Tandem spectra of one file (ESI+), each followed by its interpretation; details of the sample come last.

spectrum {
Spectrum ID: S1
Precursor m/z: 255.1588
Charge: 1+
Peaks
195.138 : 999 (C12H19O2+ (loss of C2H4O2)) / 109.101 : 215 (C8H13+ (loss of C6H10O4)) / 139.075 : 122 (C8H11O2+ (loss of C6H12O2)) / 151.148 : 112 (C11H19+ (loss of C3H4O4)) / 149.132 : 96 (C11H17+ (loss of C3H6O4)) /
95.085 : 79 (C7H11+ (loss of C7H12O4)) / 196.141 : 77 / 167.143 : 74 (C11H19O+ (loss of C3H4O3)) / 57.070 : 71 (C4H9+ (loss of C10H14O4)) / 137.096 : 64 (C9H13O+ (loss of C5H10O3)) /
255.159 : 61 (precursor) / 191.143 : 56 (C13H19O+ (loss of CH2O2 + H2O)) / 193.159 : 45 (C13H21O+ (loss of CH2O3)) / 232.928 : 42 / 125.096 : 27 /
135.081 : 25 / 153.091 : 23 / 84.960 : 22 / 176.938 : 22 / 107.086 : 20
}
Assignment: C14H23O4+; most likely C14H22O4 as [M+H]+. No structure assigned. Observed at 286 s.

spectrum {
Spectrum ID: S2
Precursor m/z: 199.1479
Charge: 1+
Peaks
199.148 : 999 (precursor) / 157.101 : 220 (C12H13+ (loss of C3H6)) / 143.085 : 189 (C11H11+ (loss of C4H8)) / 74.097 : 86 / 171.117 : 81 (C13H15+ (loss of C2H4)) /
105.070 : 49 (C8H9+ (loss of C7H10)) / 119.085 : 44 (C9H11+ (loss of C6H8)) / 91.054 : 40 (C7H7+ (loss of C8H12)) / 158.154 : 39 / 129.070 : 39 (C10H9+ (loss of C5H10)) /
93.070 : 31 (C7H9+ (loss of C8H10)) / 131.086 : 22 (C10H11+ (loss of C5H8)) / 133.101 : 22 (C10H13+ (loss of C5H6)) / 145.101 : 18 (C11H13+ (loss of C4H6)) / 184.125 : 15 /
170.109 : 14 / 117.959 : 14 / 164.079 : 13 / 67.055 : 12 (C5H7+ (loss of C10H12)) / 100.076 : 12 /
158.106 : 11 / 69.070 : 10 (C5H9+ (loss of C10H10)) / 139.917 : 9 / 117.070 : 9 (C9H9+ (loss of C6H10))
}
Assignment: Ion formula C15H19+; adduct and structure open. Observed at 280 s.

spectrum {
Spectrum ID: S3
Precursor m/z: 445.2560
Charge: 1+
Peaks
427.245 : 999 (C24H36NaO5+ (loss of H2O)) / 445.257 : 280 (precursor) / 97.064 : 110 (C6H9O+) / 75.027 : 102 / 95.086 : 97 (C7H11+) /
428.251 : 96 / 427.299 : 82 / 342.260 : 71 / 292.921 : 66 / 57.970 : 63 /
130.103 : 63 / 159.117 : 60 (C12H15+) / 93.867 : 58 / 427.324 : 57
}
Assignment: C24H38NaO6+; most likely C24H38O6 as [M+Na]+. No structure assigned. Observed at 289 s.

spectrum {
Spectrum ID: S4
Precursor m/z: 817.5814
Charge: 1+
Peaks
355.263 : 999 (C24H35O2+) / 373.273 : 405 (C24H37O3+) / 159.118 : 202 (C12H15+) / 337.253 : 132 (C24H33O+) / 161.133 : 116 (C12H17+) /
227.180 : 60 (C17H23+) / 356.269 : 57 / 147.117 : 48 (C11H15+) / 133.101 : 48 (C10H13+) / 319.243 : 43 (C24H31+) /
355.308 : 43 / 175.149 : 41 / 374.277 : 39 / 195.138 : 39 / 173.133 : 38 /
95.086 : 36 / 750.606 : 34 / 688.624 : 34 / 165.127 : 33 / 801.918 : 33 /
105.070 : 33 / 163.112 : 33 / 58.991 : 31 / 130.106 : 29 / 148.109 : 27 /
68.015 : 24
}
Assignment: Ion formula C48H81O10+; adduct and structure open. Likely class: Steroids and steroid derivatives. Observed at 272 s.
Chance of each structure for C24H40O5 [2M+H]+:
- Muricholic acid, CC(CCC(=O)O)C1CCC2C3C(O)C(O)C4CC(O)CCC4(C)C3CCC12C: 30%
- none of these: 70%

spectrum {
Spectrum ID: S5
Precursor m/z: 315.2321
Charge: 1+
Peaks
315.231 : 999 (precursor) / 297.221 : 223 (C21H29O+ (loss of H2O)) / 251.095 : 205 / 159.117 : 185 (C12H15+ (loss of C9H16O2)) / 173.133 : 175 (C13H17+ (loss of C8H14O2)) /
133.101 : 155 (C10H13+ (loss of C11H18O2)) / 81.070 : 147 (C6H9+) / 197.133 : 130 (C15H17+ (loss of C6H14O2)) / 95.086 : 126 (C7H11+) / 147.117 : 124 (C11H15+ (loss of C10H16O2)) /
119.085 : 122 (C9H11+ (loss of C12H20O2)) / 135.117 : 115 (C10H15+ (loss of C11H16O2)) / 215.180 : 111 (C16H23+ (loss of C5H8O2)) / 105.070 : 106 (C8H9+) / 145.101 : 65 (C11H13+ (loss of C10H18O2)) /
215.143 : 64 (C15H19O+ (loss of C6H12O)) / 187.149 : 63 (C14H19+ (loss of C7H12O2)) / 121.101 : 59 (C9H13+ (loss of C12H18O2)) / 109.101 : 57 (C8H13+) / 93.070 : 57 (C7H9+) /
107.085 : 56 (C8H11+) / 161.133 : 55 (C12H17+ (loss of C9H14O2)) / 233.155 : 54 / 171.118 : 50 (C13H15+ (loss of C8H16O2)) / 269.107 : 48 /
279.208 : 42 / 91.054 : 41 (C7H7+) / 189.127 : 40 (C13H17O+ (loss of C8H14O)) / 99.044 : 38 (C5H7O2+) / 157.101 : 36 (C12H13+ (loss of C9H18O2)) /
83.086 : 36 (C6H11+) / 67.055 : 35 (C5H7+) / 293.142 : 33 / 134.104 : 33 / 167.106 : 30 (C10H15O2+ (loss of C11H16)) /
175.112 : 30 (C12H15O+ (loss of C9H16O))
}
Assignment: Ion formula C21H31O2+; adduct and structure open. Observed at 281 s.
Chance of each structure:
- Alfaxalone, CC(=O)C1CCC2C3CCC4CC(O)CCC4(C)C3C(=O)CC12C as [M+H-H2O]+: 23%
- 5beta-dihydrodeoxycorticosterone, CC12CCC(=O)CC1CCC1C2CCC2(C)C(C(=O)CO)CCC12 as [M+H-H2O]+: 15%
- 16-Dehydropregnenolone, CC(=O)C1=CCC2C3CC=C4CC(O)CCC4(C)C3CCC12C as [M+H]+: 9%
- Tetrahydrocorticosterone, CC12CC(O)C3C(CCC4CC(O)CCC43C)C1CCC2C(=O)CO as [M+H-2H2O]+: 8%
- none of these: 45%

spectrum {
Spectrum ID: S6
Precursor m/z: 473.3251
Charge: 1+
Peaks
97.065 : 999 (C6H9O+) / 159.117 : 671 (C12H15+) / 161.132 : 528 (C12H17+) / 397.273 : 475 / 455.315 : 472 (C29H43O4+ (loss of H2O)) /
173.132 : 431 (C13H17+) / 119.086 : 330 (C9H11+) / 199.148 : 327 (C15H19+) / 133.101 : 316 (C10H13+) / 473.325 : 281 (precursor) /
95.086 : 254 (C7H11+) / 145.101 : 241 (C11H13+) / 121.101 : 234 (C9H13+) / 157.101 : 216 (C12H13+) / 175.148 : 215 (C13H19+) /
201.163 : 206 (C15H21+) / 437.305 : 199 (C29H41O3+ (loss of 2 H2O)) / 147.117 : 197 (C11H15+) / 171.117 : 189 (C13H15+) / 107.086 : 185 (C8H11+) /
217.159 : 183 (C15H21O+) / 105.070 : 183 (C8H9+) / 187.148 : 172 (C14H19+) / 213.164 : 159 (C16H21+) / 135.117 : 159 (C10H15+) /
191.143 : 147 (C13H19O+) / 131.086 : 130 (C10H11+) / 185.133 : 129 / 81.070 : 126 (C6H9+) / 219.174 : 115 (C15H23O+) /
109.101 : 113 (C8H13+) / 189.164 : 111 (C14H21+) / 93.070 : 110 (C7H9+) / 163.148 : 105 (C12H19+) / 219.139 : 102 /
149.132 : 100 (C11H17+)
}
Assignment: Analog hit: Asiatic Acid | CC1CCC2(C(=O)O)CCC3(C)C(=CCC4C5(C)CC(O)C(O)C(C)(CO)C5CCC43C)C2C1C | [M+H-H2O]+ | delta +1.9793 | +O -CH2. (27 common, 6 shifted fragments) Ion formula C29H45O5+. The formula is firmer than the structure. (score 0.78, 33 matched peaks). Observed at 287 s.

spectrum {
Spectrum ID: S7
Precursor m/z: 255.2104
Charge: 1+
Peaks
255.211 : 999 (precursor) / 159.117 : 114 (C12H15+ (loss of C7H12)) / 145.101 : 96 (C11H13+ (loss of C8H14)) / 173.132 : 85 (C13H17+ (loss of C6H10)) / 147.117 : 76 (C11H15+ (loss of C8H12)) /
81.070 : 65 (C6H9+ (loss of C13H18)) / 131.085 : 51 (C10H11+ (loss of C9H16)) / 199.148 : 47 (C15H19+ (loss of C4H8)) / 161.133 : 42 (C12H17+ (loss of C7H10)) / 107.085 : 42 (C8H11+ (loss of C11H16)) /
105.070 : 41 (C8H9+ (loss of C11H18)) / 121.101 : 36 (C9H13+ (loss of C10H14)) / 93.070 : 34 (C7H9+ (loss of C12H18)) / 185.132 : 29 (C14H17+ (loss of C5H10)) / 187.148 : 19 (C14H19+ (loss of C5H8)) /
95.086 : 18 (C7H11+ (loss of C12H16)) / 135.117 : 18 (C10H15+ (loss of C9H12)) / 232.928 : 18 / 109.101 : 17 (C8H13+ (loss of C11H14)) / 133.101 : 17 (C10H13+ (loss of C9H14)) /
84.960 : 16 / 227.179 : 14 (C17H23+ (loss of C2H4)) / 157.101 : 12 (C12H13+ (loss of C7H14)) / 119.086 : 11 (C9H11+ (loss of C10H16)) / 149.133 : 11 (C11H17+ (loss of C8H10)) /
171.118 : 11 (C13H15+ (loss of C6H12)) / 189.163 : 11 (C14H21+ (loss of C5H6)) / 213.163 : 10 (C16H21+ (loss of C3H6)) / 117.070 : 8 (C9H9+ (loss of C10H18)) / 186.202 : 8 /
67.055 : 8 (C5H7+ (loss of C14H20)) / 63.078 : 7
}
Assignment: Ion formula C19H27+; adduct and structure open. Likely class: Steroids and steroid derivatives. Observed at 275 s.
Chance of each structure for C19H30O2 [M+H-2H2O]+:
- CC12C=CCC1C1C(O)CC3CC(O)CCC3(C)C1CC2: 10%
- none of these: 90%

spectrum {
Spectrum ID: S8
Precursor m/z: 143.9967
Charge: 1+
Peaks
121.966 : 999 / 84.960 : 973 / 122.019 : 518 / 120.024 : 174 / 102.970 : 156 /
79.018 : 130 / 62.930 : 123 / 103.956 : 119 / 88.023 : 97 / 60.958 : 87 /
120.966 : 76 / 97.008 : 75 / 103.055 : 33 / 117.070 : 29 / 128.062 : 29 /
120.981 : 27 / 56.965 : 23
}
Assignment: No annotation. Observed at 286 s.

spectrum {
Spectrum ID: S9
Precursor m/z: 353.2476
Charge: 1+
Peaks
353.248 : 999 (precursor) / 271.169 : 398 (C18H23O2+ (loss of C6H10)) / 335.237 : 389 (C24H31O+ (loss of H2O)) / 235.148 : 370 (C18H19+ (loss of C6H14O2)) / 253.159 : 342 (C18H21O+ (loss of C6H12O)) /
317.226 : 257 (C24H29+ (loss of 2 H2O)) / 297.185 : 183 (C20H25O2+ (loss of C4H8)) / 143.086 : 169 (C11H11+) / 225.164 : 142 (C17H21+ (loss of C7H12O2)) / 245.154 : 136 (C16H21O2+ (loss of C8H12)) /
285.185 : 135 (C19H25O2+ (loss of C5H8)) / 157.101 : 130 (C12H13+ (loss of C12H20O2)) / 243.137 : 121 (C16H19O2+ (loss of C8H14)) / 145.101 : 95 (C11H13+) / 183.116 : 93 (C14H15+ (loss of C10H18O2)) /
83.086 : 92 (C6H11+) / 209.132 : 90 (C16H17+ (loss of C8H16O2)) / 227.144 : 79 (C16H19O+ (loss of C8H14O)) / 197.133 : 76 (C15H17+ (loss of C9H16O2)) / 95.086 : 72 (C7H11+) /
169.101 : 72 (C13H13+ (loss of C11H20O2)) / 211.149 : 68 (C16H19+ (loss of C8H14O2)) / 171.117 : 68 (C13H15+ (loss of C11H18O2)) / 159.117 : 63 (C12H15+ (loss of C12H18O2)) / 185.132 : 60 (C14H17+ (loss of C10H16O2)) /
81.070 : 60 (C6H9+) / 199.148 : 56 (C15H19+ (loss of C9H14O2)) / 272.173 : 53 / 307.243 : 53 (C23H31+ (loss of CH2O2)) / 249.165 : 52 /
93.070 : 50 (C7H9+) / 107.086 : 50 (C8H11+) / 85.065 : 49 (C5H9O+) / 121.101 : 47 (C9H13+) / 123.080 : 45 (C8H11O+) /
195.117 : 45 (C15H15+ (loss of C9H18O2))
}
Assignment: Ion formula C24H33O2+; adduct and structure open. Observed at 277 s.

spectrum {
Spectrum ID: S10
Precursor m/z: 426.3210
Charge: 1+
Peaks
355.263 : 999 (C24H35O2+ (loss of H9NO3)) / 337.252 : 376 (C24H33O+ (loss of H11NO4)) / 373.274 : 355 (C24H37O3+ (loss of 2 H2O + NH3)) / 159.117 : 270 (C12H15+) / 356.267 : 173 /
147.117 : 146 (C11H15+) / 161.132 : 138 (C12H17+) / 173.132 : 117 (C13H17+) / 121.101 : 116 (C9H13+) / 145.101 : 99 (C11H13+) /
107.086 : 92 (C8H11+) / 133.101 : 85 (C10H13+) / 135.117 : 83 (C10H15+) / 95.086 : 82 (C7H11+) / 187.148 : 79 (C14H19+) /
149.132 : 76 (C11H17+) / 213.164 : 75 (C16H21+) / 109.101 : 74 (C8H13+) / 319.242 : 73 / 81.070 : 72 (C6H9+) /
338.258 : 67 / 177.127 : 65 / 119.086 : 61 (C9H11+) / 374.278 : 60 / 185.132 : 58 (C14H17+) /
93.070 : 58 (C7H9+) / 199.147 : 58 / 175.148 : 58 (C13H19+) / 105.070 : 57 (C8H9+) / 193.122 : 53 /
207.138 : 52 (C13H19O2+) / 181.122 : 51 (C11H17O2+) / 131.085 : 50 (C10H11+) / 241.195 : 49 / 195.138 : 46 /
157.101 : 45
}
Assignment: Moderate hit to cholic acid, CC(CCC(=O)O)C1CCC2C3C(O)CC4CC(O)CCC4(C)C3CC(O)C12C; C24H40O5 as [M+NH4]+. The formula is firmer than the structure. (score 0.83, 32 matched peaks). Observed at 272 s.

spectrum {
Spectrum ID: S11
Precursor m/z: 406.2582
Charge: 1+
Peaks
406.259 : 999 (precursor) / 96.044 : 559 (C5H6NO+) / 388.250 : 87 (C23H34NO4+ (loss of H2O)) / 137.046 : 45 / 81.070 : 43 (C6H9+) /
107.086 : 38 (C8H11+) / 173.132 : 32 (C13H17+) / 95.086 : 25 (C7H11+) / 135.116 : 23 (C10H15+) / 162.942 : 22
}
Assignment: Ion formula C23H36NO5+; adduct and structure open. Observed at 284 s.

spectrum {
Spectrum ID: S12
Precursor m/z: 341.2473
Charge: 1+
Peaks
341.248 : 999 (precursor) / 171.116 : 149 (C13H15+ (loss of C10H18O2)) / 213.164 : 142 (C16H21+ (loss of C7H12O2)) / 323.236 : 116 (C23H31O+ (loss of H2O)) / 199.148 : 103 (C15H19+ (loss of C8H14O2)) /
281.226 : 100 (C21H29+ (loss of C2H4O2)) / 159.117 : 86 (C12H15+ (loss of C11H18O2)) / 107.085 : 85 (C8H11+) / 185.132 : 83 (C14H17+ (loss of C9H16O2)) / 147.117 : 77 (C11H15+ (loss of C12H18O2)) /
105.070 : 73 (C8H9+) / 133.101 : 50 (C10H13+) / 93.070 : 49 (C7H9+) / 119.085 : 48 (C9H11+) / 279.211 : 48 (C21H27+ (loss of C2H6O2)) /
109.101 : 46 (C8H13+) / 121.101 : 46 (C9H13+) / 161.132 : 42 (C12H17+ (loss of C11H16O2)) / 145.101 : 41 (C11H13+ (loss of C12H20O2)) / 213.126 : 39 (C15H17O+ (loss of C8H16O)) /
173.133 : 39 (C13H17+ (loss of C10H16O2)) / 231.138 : 36 (C15H19O2+ (loss of C8H14)) / 95.086 : 35 (C7H11+) / 81.070 : 35 (C6H9+) / 135.117 : 26 (C10H15+) /
245.153 : 26 (C16H21O2+ (loss of C7H12)) / 305.222 : 26 / 215.180 : 25 (C16H23+ (loss of C7H10O2)) / 91.054 : 25 (C7H7+) / 299.201 : 25 (C20H27O2+ (loss of C3H6)) /
157.101 : 24 (C12H13+ (loss of C11H20O2)) / 79.054 : 22 (C6H7+) / 183.117 : 19 (C14H15+ (loss of C9H18O2)) / 62.047 : 15
}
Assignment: C23H33O2+; most likely C23H36O4 as [M+H-2H2O]+. No structure assigned. Likely class: Steroids and steroid derivatives. Observed at 275 s.
Chance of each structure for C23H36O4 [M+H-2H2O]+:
- CC(CC(=O)O)C1CCC2C3C=CC4CC(O)CCC4(C)C3CC(O)C12C: 8%
- CC(CC(=O)O)C1C=CC2C3C(O)CC4CC(O)CCC4(C)C3CCC12C (in silico): 3%
- none of these: 89%

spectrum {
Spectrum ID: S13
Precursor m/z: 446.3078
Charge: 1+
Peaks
75.027 : 999 (C3H7S+) / 92.053 : 219 (C3H10NS+) / 446.310 : 210 (precursor) / 337.251 : 133 (C24H33O+ (loss of C3H11NOS)) / 428.302 : 99 /
161.133 : 91 (C12H17+) / 174.095 : 75 (C8H16NOS+) / 159.117 : 72 (C12H15+) / 107.086 : 72 (C8H11+) / 319.243 : 67 (C24H31+ (loss of C3H13NO2S)) /
147.117 : 41 (C11H15+) / 398.307 : 40 / 121.101 : 36 / 173.133 : 35 / 81.070 : 33 /
213.164 : 33 / 199.149 : 32 / 133.101 : 31 / 95.086 : 31 / 149.133 : 27 /
185.133 : 26 / 187.148 : 24 / 119.086 : 22 / 209.134 : 21 / 157.102 : 21
}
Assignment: Best ion formula, uncertain: C27H44NO2S+. Observed at 281 s.
Chance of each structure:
- CSCCNC(=O)CCC(C)C1CCC2C3C(O)C(O)C4CC(O)CCC4(C)C3CCC12C as [M+H-2H2O]+: 17%
- CSCCNC(=O)CCC(C)C1CCC2C3C(O)CC4CC(=O)CCC4(C)C3CCC12C as [M+H-H2O]+ (in silico): 6%
- none of these: 77%

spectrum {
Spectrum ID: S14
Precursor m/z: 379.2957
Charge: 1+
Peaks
361.285 : 999 (C22H37N2O2+ (loss of H2O)) / 72.081 : 506 (C4H10N+) / 344.257 : 406 (C22H34NO2+ (loss of H2O + NH3)) / 379.297 : 227 (precursor) / 67.055 : 147 (C5H7+) /
362.287 : 135 / 245.190 : 116 (C17H25O+ (loss of C5H14N2O2)) / 175.075 : 114 (C11H11O2+) / 147.080 : 114 (C10H11O+) / 81.070 : 111 (C6H9+) /
163.075 : 107 (C10H11O2+) / 151.075 : 104 (C9H11O2+) / 290.211 : 101 (C18H28NO2+ (loss of C4H11NO)) / 273.185 : 98 / 345.262 : 79 /
175.112 : 49 (C12H15O+) / 227.180 : 48 / 69.070 : 42 (C5H9+) / 70.065 : 42 (C4H8N+) / 123.117 : 37 /
109.101 : 37 / 157.101 : 36 / 203.105 : 36 / 171.116 : 36 / 185.096 : 35 /
255.174 : 33 / 93.070 : 30 / 123.044 : 30 / 161.096 : 30 / 206.119 : 30 /
147.115 : 26 / 107.085 : 26 / 319.764 : 25 / 133.101 : 25 / 189.127 : 25 /
203.148 : 22
}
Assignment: C22H39N2O3+; most likely C22H38N2O3 as [M+H]+. No structure assigned. Observed at 277 s.

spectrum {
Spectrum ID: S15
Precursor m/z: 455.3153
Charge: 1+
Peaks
455.316 : 999 (precursor) / 97.065 : 845 (C6H9O+) / 159.117 : 706 (C12H15+) / 173.132 : 573 (C13H17+) / 119.085 : 545 (C9H11+) /
161.132 : 518 (C12H17+) / 199.148 : 403 (C15H19+) / 95.086 : 372 (C7H11+) / 157.101 : 352 (C12H13+) / 107.086 : 341 (C8H11+) /
187.148 : 338 (C14H19+) / 437.304 : 315 (C29H41O3+ (loss of H2O)) / 171.116 : 297 (C13H15+) / 145.101 : 295 (C11H13+) / 175.148 : 289 (C13H19+) /
105.070 : 273 (C8H9+) / 133.101 : 268 (C10H13+) / 397.275 : 267 / 213.164 : 236 / 217.159 : 231 (C15H21O+) /
81.070 : 230 (C6H9+) / 147.117 : 229 (C11H15+) / 201.164 : 229 (C15H21+) / 185.132 : 227 (C14H17+) / 131.085 : 219 (C10H11+) /
109.101 : 213 (C8H13+) / 93.070 : 209 (C7H9+) / 191.143 : 173 (C13H19O+) / 149.133 : 156 (C11H17+) / 143.086 : 152 (C11H11+) /
121.101 : 145 (C9H13+) / 135.117 : 137 (C10H15+) / 231.174 : 116 / 219.174 : 84 / 189.164 : 83 (C14H21+) /
163.148 : 82 (C12H19+)
}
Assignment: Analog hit: enoxolone | CC1(C(=O)O)CCC2(C)CCC3(C)C(=CC(=O)C4C5(C)CCC(O)C(C)(C)C5CCC43C)C2C1 | [M+H-H2O]+ | delta +1.9793 | +O -CH2. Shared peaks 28, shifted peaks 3. Ion formula C29H43O4+. Treat the relationship as a lead only. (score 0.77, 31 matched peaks). Observed at 287 s.

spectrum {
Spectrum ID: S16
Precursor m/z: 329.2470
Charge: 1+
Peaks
255.210 : 999 (C19H27+ (loss of C3H6O2)) / 329.247 : 912 (precursor) / 161.132 : 550 (C12H17+ (loss of C10H16O2)) / 147.117 : 395 (C11H15+ (loss of C11H18O2)) / 175.148 : 306 (C13H19+ (loss of C9H14O2)) /
135.117 : 279 (C10H15+ (loss of C12H18O2)) / 173.132 : 260 (C13H17+ (loss of C9H16O2)) / 145.101 : 249 (C11H13+ (loss of C11H20O2)) / 133.101 : 213 (C10H13+ (loss of C12H20O2)) / 121.101 : 203 (C9H13+) /
159.117 : 201 (C12H15+ (loss of C10H18O2)) / 149.133 : 197 (C11H17+ (loss of C11H16O2)) / 119.086 : 188 (C9H11+) / 109.101 : 178 (C8H13+) / 107.085 : 175 (C8H11+) /
93.070 : 164 (C7H9+) / 81.070 : 164 (C6H9+) / 193.122 : 148 (C12H17O2+ (loss of C10H16)) / 95.086 : 141 (C7H11+) / 311.235 : 131 /
105.070 : 122 (C8H9+) / 256.214 : 117 / 247.169 : 106 (C16H23O2+ (loss of C6H10)) / 219.137 : 100 (C14H19O2+ (loss of C8H14)) / 163.148 : 96 (C12H19+ (loss of C10H14O2)) /
67.055 : 78 (C5H7+) / 283.241 : 77 (C21H31+ (loss of CH2O2)) / 131.085 : 72 (C10H11+ (loss of C12H22O2)) / 253.194 : 67 (C19H25+ (loss of C3H8O2)) / 201.164 : 65 (C15H21+ (loss of C7H12O2)) /
233.153 : 56 (C15H21O2+ (loss of C7H12)) / 207.138 : 52 (C13H19O2+ (loss of C9H14)) / 91.054 : 51 (C7H7+) / 179.106 : 49 (C11H15O2+ (loss of C11H18)) / 167.106 : 49 (C10H15O2+ (loss of C12H18)) /
205.122 : 49 (C13H17O2+ (loss of C9H16))
}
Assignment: Ion formula C22H33O2+; adduct and structure open. Likely class: Steroids and steroid derivatives. Observed at 274 s.

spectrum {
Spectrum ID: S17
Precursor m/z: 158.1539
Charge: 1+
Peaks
158.154 : 999 (precursor) / 102.091 : 440 (C5H12NO+ (loss of C4H8)) / 57.070 : 125 (C4H9+ (loss of C5H11NO)) / 117.960 : 18 / 131.086 : 13 /
116.107 : 12 / 103.095 : 11 / 117.070 : 10
}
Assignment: C9H20NO+; most likely C9H19NO as [M+H]+. No structure assigned. Observed at 276 s.

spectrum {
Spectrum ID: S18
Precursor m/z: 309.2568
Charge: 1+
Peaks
309.257 : 999 (precursor) / 159.117 : 115 (C12H15+ (loss of C11H18)) / 199.148 : 114 (C15H19+ (loss of C8H14)) / 147.117 : 92 (C11H15+ (loss of C12H18)) / 213.164 : 88 (C16H21+ (loss of C7H12)) /
161.132 : 87 (C12H17+ (loss of C11H16)) / 145.101 : 63 (C11H13+ (loss of C12H20)) / 253.194 : 62 / 95.086 : 61 (C7H11+) / 81.070 : 59 (C6H9+) /
201.165 : 55 (C15H21+ (loss of C8H12)) / 173.133 : 54 (C13H17+ (loss of C10H16)) / 185.132 : 53 (C14H17+ (loss of C9H16)) / 109.101 : 48 (C8H13+) / 149.132 : 48 (C11H17+ (loss of C12H16)) /
105.070 : 46 (C8H9+) / 135.116 : 45 (C10H15+ (loss of C13H18)) / 175.148 : 39 (C13H19+ (loss of C10H14)) / 227.179 : 38 (C17H23+ (loss of C6H10)) / 187.148 : 38 (C14H19+ (loss of C9H14)) /
291.209 : 38 / 121.101 : 36 (C9H13+ (loss of C14H20)) / 119.085 : 35 (C9H11+ (loss of C14H22)) / 133.101 : 32 (C10H13+ (loss of C13H20)) / 107.085 : 32 (C8H11+) /
131.086 : 18 (C10H11+ (loss of C13H22)) / 171.116 : 17 (C13H15+ (loss of C10H18)) / 239.179 : 16 (C18H23+ (loss of C5H10)) / 93.070 : 15 (C7H9+) / 123.117 : 15 (C9H15+ (loss of C14H18)) /
67.054 : 14 (C5H7+) / 83.086 : 11 (C6H11+) / 143.085 : 11 (C11H11+ (loss of C12H22)) / 69.070 : 10 (C5H9+) / 123.080 : 10 /
267.210 : 9 (C20H27+ (loss of C3H6))
}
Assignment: Ion formula C23H33+; adduct and structure open. May be an in-source fragment. Observed at 272 s.

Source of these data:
Species: Rattus norvegicus
Acquired on: Q Exactive
Setting: site MI
Method: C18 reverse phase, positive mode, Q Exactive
Material: cecum
Extract: 50% MeOH
Title: CMI - SEED - Cecum Metabolomics
Keywords: rat, cecum, SEED, CMI
MassIVE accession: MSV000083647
